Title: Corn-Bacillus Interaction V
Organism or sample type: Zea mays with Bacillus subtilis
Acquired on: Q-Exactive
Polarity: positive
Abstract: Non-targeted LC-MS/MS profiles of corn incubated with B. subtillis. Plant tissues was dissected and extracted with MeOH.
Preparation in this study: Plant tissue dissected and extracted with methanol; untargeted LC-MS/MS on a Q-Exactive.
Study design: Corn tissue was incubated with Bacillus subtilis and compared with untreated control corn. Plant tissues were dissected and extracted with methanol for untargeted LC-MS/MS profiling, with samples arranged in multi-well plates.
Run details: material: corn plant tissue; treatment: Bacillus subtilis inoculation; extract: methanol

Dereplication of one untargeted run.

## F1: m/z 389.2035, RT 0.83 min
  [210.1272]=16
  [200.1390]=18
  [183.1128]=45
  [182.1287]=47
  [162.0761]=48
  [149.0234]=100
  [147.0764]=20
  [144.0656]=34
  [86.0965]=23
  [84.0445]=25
Composition C16H29N4O7+; not identified further. This ion alone may not settle the call.
Peak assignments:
  210.1272 C15H16N+
  200.1390 C9H18N3O2+
  183.1128 C9H15N2O2+
  182.1287 C9H16N3O+
  162.0761 C6H12NO4+
  149.0234 C8H5O3+
  147.0764 C5H11N2O3+
  144.0656 C6H10NO3+
  86.0965 C5H12N+
  84.0445 C4H6NO+

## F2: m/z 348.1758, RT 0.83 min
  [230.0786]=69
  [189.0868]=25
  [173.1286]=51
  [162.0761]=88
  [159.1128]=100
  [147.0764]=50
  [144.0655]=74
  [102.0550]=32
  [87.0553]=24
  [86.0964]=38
Likely formula C14H25N3O7 ([M+H]+, ion C14H26N3O7+).
Peak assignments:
  230.0786 C10H14O6+•
  189.0868 C7H13N2O4+
  173.1286 C8H17N2O2+
  162.0761 C6H12NO4+
  159.1128 C7H15N2O2+
  147.0764 C5H11N2O3+
  144.0655 C6H10NO3+
  102.0550 C4H8NO2+
  87.0553 C3H7N2O+
  86.0964 C5H12N+

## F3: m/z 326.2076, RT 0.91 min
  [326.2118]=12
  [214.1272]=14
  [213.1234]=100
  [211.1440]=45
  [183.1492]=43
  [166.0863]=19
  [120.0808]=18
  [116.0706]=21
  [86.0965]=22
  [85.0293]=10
Likely formula C16H27N3O4 ([M+H]+, ion C16H28N3O4+). Likely class: Polypeptides.
Peak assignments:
  213.1234 C10H17N2O3+
  211.1440 C11H19N2O2+
  183.1492 C10H19N2O+
  166.0863 C9H12NO2+
  120.0808 C8H10N+
  116.0706 C5H10NO2+
  86.0965 C5H12N+
  85.0293 C4H5O2+
Ranked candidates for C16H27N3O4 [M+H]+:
  47% Ile-Pro-Pro, CCC(C)C(N)C(=O)N1CCCC1C(=O)N1CCCC1C(=O)O
  32% Leu-Pro-Pro, CC(C)CC(N)C(=O)N1CCCC1C(=O)N1CCCC1C(=O)O
  21% none of these

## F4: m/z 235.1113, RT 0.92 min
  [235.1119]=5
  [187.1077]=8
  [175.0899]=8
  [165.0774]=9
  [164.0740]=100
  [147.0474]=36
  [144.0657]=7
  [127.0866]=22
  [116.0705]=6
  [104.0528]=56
Likely formula C9H18N2O3S ([M+H]+, ion C9H19N2O3S+). Likely class: Carboxylic acids and derivatives.
Peak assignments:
  235.1119 C9H19N2O3S+ precursor
  187.1077 C8H15N2O3+ (CH4S lost)
  175.0899 C7H15N2OS+ (C2H4O2 lost)
  164.0740 C6H14NO2S+ (C3H5NO lost)
  147.0474 C6H11O2S+ (C3H8N2O lost)
  144.0657 C6H10NO3+ (C3H9NS lost)
  127.0866 C6H11N2O+
  116.0705 C5H10NO2+
  104.0528 C4H10NS+
Ranked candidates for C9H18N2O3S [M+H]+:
  12% COC(=O)C(CCSC)NC(=O)C(C)N (in silico)
  88% none of these

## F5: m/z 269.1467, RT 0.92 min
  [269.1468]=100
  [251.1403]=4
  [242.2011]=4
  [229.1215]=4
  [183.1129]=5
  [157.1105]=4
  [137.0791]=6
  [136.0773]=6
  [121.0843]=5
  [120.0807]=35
Likely formula C11H22N2O4 ([M+Na]+, ion C11H22N2NaO4+). Likely class: Carboxylic acids and derivatives. This ion alone may not settle the call.
Peak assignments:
  269.1468 C11H22N2NaO4+ precursor
  183.1129 C9H15N2O2+ (C2H7NaO2 lost)
  120.0807 C8H10N+

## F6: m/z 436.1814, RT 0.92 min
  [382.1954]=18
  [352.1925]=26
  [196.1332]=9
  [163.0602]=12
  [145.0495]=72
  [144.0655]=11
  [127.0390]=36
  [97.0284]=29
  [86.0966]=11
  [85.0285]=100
Likely formula C18H26O11 ([M+NH4]+, ion C18H30NO11+).
Peak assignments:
  196.1332 C11H18NO2+
  163.0602 C6H11O5+
  145.0495 C6H9O4+
  127.0390 C6H7O3+
  97.0284 C5H5O2+
  85.0285 C4H5O2+
Ranked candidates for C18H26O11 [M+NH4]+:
  22% OCC1OC(OC2C(Oc3ccccc3)OC(CO)C(O)C2O)C(O)C(O)C1O
  17% OCC1OC(OC2C(CO)OC(Oc3ccccc3)C(O)C2O)C(O)C(O)C1O
  61% none of these

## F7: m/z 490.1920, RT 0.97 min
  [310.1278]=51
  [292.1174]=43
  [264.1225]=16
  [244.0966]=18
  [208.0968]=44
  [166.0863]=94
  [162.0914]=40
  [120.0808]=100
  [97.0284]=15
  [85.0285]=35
Composition C21H32NO12+; not identified further. Likely class: Carboxylic acids and derivatives.
Peak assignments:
  310.1278 C15H20NO6+
  292.1174 C15H18NO5+
  264.1225 C14H18NO4+
  244.0966 C14H14NO3+
  208.0968 C11H14NO3+
  166.0863 C9H12NO2+
  162.0914 C10H12NO+
  120.0808 C8H10N+
  97.0284 C5H5O2+
  85.0285 C4H5O2+

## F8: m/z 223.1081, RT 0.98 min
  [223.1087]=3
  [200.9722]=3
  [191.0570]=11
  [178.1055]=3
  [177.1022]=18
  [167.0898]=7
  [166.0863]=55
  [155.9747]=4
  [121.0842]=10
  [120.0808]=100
[M+H]+ of Glycyl-L-phenylalanine (C11H14N2O3); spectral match. NCC(=O)NC(Cc1ccccc1)C(=O)O. Compound class: Carboxylic acids and derivatives.
Peak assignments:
  223.1087 C11H15N2O3+ precursor
  177.1022 C10H13N2O+ (CH2O2 lost)
  166.0863 C9H12NO2+ (C2H3NO lost)
  120.0808 C8H10N+ phenylalanine immonium

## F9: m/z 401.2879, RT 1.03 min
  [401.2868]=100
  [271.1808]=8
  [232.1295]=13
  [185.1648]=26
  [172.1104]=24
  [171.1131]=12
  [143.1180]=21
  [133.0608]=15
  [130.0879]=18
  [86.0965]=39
Likely formula C18H36N6O4 ([M+H]+, ion C18H37N6O4+). Likely class: Polypeptides.
Peak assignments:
  401.2868 C18H37N6O4+ precursor
  232.1295 C9H18N3O4+
  185.1648 C10H21N2O+
  171.1131 C8H15N2O2+
  143.1180 C7H15N2O+
  133.0608 C4H9N2O3+
  86.0965 C5H12N+

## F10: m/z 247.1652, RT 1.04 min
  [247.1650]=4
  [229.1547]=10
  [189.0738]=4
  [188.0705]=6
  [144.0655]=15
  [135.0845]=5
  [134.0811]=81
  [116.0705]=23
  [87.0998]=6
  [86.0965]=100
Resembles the [M+H]+ spectrum of Isoleucylglutamate (CCC(C)C(N)C(=O)NC(CCC(=O)O)C(=O)O, m/z 261.1445); the precursor differs by +H2 -O. Ion C11H23N2O4+, neutral C11H22N2O4. The scaffold is a hypothesis.
Peak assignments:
  247.1650 C11H23N2O4+ precursor
  134.0811 C5H12NO3+
  116.0705 C5H10NO2+
  86.0965 C5H12N+

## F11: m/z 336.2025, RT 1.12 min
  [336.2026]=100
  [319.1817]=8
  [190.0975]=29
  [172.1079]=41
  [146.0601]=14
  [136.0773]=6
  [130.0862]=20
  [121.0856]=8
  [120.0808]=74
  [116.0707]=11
Likely formula C16H25N5O3 ([M+H]+, ion C16H26N5O3+). Likely class: Carboxylic acids and derivatives.
Peak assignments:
  336.2026 C16H26N5O3+ precursor
  190.0975 C10H12N3O+
  172.1079 C7H14N3O2+
  146.0601 C9H8NO+
  130.0862 C6H12NO2+
  120.0808 C8H10N+
  116.0707 C5H10NO2+
Ranked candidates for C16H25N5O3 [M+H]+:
  9% COC(=O)C(CCCNC(=N)N)NC(=O)C(N)Cc1ccccc1 (in silico)
  4% N=C(N)NCCCCC(NC(=O)C(N)Cc1ccccc1)C(=O)O (in silico)
  87% none of these

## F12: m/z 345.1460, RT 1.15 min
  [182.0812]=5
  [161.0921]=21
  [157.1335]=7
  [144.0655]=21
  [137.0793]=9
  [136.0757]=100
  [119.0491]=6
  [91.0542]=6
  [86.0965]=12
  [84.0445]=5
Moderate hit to Tyr-Tyr, c1cc(CC(N)C(=O)NC(Cc2ccc(O)cc2)C(=O)O)ccc1O; C18H20N2O5 as [M+H]+. The formula is firmer than the structure. Belongs to Organic acids and derivatives / Carboxylic acids and derivatives.
Peak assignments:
  182.0812 C9H12NO3+
  136.0757 C8H10NO+
  119.0491 C8H7O+
  91.0542 C7H7+
  86.0965 C5H12N+
  84.0445 C4H6NO+

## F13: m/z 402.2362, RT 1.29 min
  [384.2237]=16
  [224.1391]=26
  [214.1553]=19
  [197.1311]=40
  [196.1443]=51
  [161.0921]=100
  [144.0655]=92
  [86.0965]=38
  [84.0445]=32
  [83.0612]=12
Likely formula C17H31N5O6 ([M+H]+, ion C17H32N5O6+). Likely class: Polypeptides.
Peak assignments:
  384.2237 C17H30N5O5+ (H2O lost)
  224.1391 C11H18N3O2+
  214.1553 C10H20N3O2+
  196.1443 C10H18N3O+
  161.0921 C6H13N2O3+
  144.0655 C6H10NO3+
  86.0965 C5H12N+
  84.0445 C4H6NO+
  83.0612 C4H7N2+
Ranked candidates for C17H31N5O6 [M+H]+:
  19% COC(=O)C(CCC(N)=O)NC(=O)C(CC(C)C)NC(=O)C(N)CCC(N)=O (in silico)
  81% none of these

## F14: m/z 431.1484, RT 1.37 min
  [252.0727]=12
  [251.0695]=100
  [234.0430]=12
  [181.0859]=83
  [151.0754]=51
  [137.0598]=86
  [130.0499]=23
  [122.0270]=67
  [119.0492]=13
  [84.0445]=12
Likely formula C18H26N2O8S ([M+H]+, ion C18H27N2O8S+). Likely class: Carboxylic acids and derivatives.
Peak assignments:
  234.0430 C8H12NO5S+
  181.0859 C10H13O3+
  151.0754 C9H11O2+
  137.0598 C8H9O2+
  130.0499 C5H8NO3+
  122.0270 C3H8NO2S+
  119.0492 C8H7O+
  84.0445 C4H6NO+
Ranked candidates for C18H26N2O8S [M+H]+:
  11% COc1cc(C(CCO)SCC(NC(=O)CCC(N)C(=O)O)C(=O)O)ccc1O (in silico)
  89% none of these

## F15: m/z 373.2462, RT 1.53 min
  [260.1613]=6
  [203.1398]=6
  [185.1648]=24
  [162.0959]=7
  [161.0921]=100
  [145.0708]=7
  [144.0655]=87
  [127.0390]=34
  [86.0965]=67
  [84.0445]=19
Likely formula C17H32N4O5 ([M+H]+, ion C17H33N4O5+).
Peak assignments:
  260.1613 C11H22N3O4+
  203.1398 C9H19N2O3+
  185.1648 C10H21N2O+
  161.0921 C6H13N2O3+
  144.0655 C6H10NO3+
  127.0390 C6H7O3+
  86.0965 C5H12N+
  84.0445 C4H6NO+

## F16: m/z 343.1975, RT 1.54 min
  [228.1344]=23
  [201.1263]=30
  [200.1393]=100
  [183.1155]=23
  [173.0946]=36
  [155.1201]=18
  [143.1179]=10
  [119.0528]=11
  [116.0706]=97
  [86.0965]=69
Likely formula C15H26N4O5 ([M+H]+, ion C15H27N4O5+).
Peak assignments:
  228.1344 C10H18N3O3+
  201.1263 C12H15N3+•
  200.1393 C9H18N3O2+
  173.0946 C10H11N3+•
  143.1179 C7H15N2O+
  116.0706 C5H10NO2+
  86.0965 C5H12N+

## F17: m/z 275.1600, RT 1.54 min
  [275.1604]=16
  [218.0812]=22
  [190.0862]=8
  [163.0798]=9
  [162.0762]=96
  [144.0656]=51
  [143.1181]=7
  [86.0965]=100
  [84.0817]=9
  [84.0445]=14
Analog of Leu-Glu (CC(C)CC(N)C(=O)NC(CCC(=O)O)C(=O)O); mass difference +14.0157, +CH2. Formula C12H22N2O5, [M+H]+. The link is tentative.
Peak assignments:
  275.1604 C12H23N2O5+ precursor
  162.0762 C6H12NO4+
  144.0656 C6H10NO3+
  143.1181 C7H15N2O+
  86.0965 C5H12N+
  84.0817 C5H10N+
  84.0445 C4H6NO+

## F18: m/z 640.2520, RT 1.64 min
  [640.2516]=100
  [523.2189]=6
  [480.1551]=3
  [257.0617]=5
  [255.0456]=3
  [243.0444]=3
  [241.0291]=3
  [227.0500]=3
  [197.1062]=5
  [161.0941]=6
Ion C30H35FN7O8+; neutral C30H34FN7O8, RDBE 17; structure open.
Peak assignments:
  640.2516 C30H35FN7O8+ precursor
  255.0456 C15H8FO3+

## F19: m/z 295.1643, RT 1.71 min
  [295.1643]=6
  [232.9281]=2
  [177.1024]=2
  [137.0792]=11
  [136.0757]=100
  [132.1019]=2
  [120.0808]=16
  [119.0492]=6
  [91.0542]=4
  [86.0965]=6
[M+H]+ of H-Tyr-Leu-OH (C15H22N2O4); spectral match. CC(C)CC(NC(=O)C(N)Cc1ccc(O)cc1)C(=O)O Alternative with the same formula: H-Tyr-Ile-OH (CCC(C)C(NC(=O)C(N)Cc1ccc(O)cc1)C(=O)O). Belongs to Organic acids and derivatives / Carboxylic acids and derivatives.
Peak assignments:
  295.1643 C15H23N2O4+ precursor
  177.1024 C10H13N2O+
  136.0757 C8H10NO+
  132.1019 C6H14NO2+
  120.0808 C8H10N+
  119.0492 C8H7O+
  91.0542 C7H7+
  86.0965 C5H12N+

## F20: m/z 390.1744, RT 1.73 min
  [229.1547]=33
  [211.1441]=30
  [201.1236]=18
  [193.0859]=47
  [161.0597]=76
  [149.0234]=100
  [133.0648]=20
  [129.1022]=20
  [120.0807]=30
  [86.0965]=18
Composition C17H28NO9+; not identified further.
Peak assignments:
  193.0859 C11H13O3+
  161.0597 C10H9O2+
  149.0234 C8H5O3+
  133.0648 C9H9O+
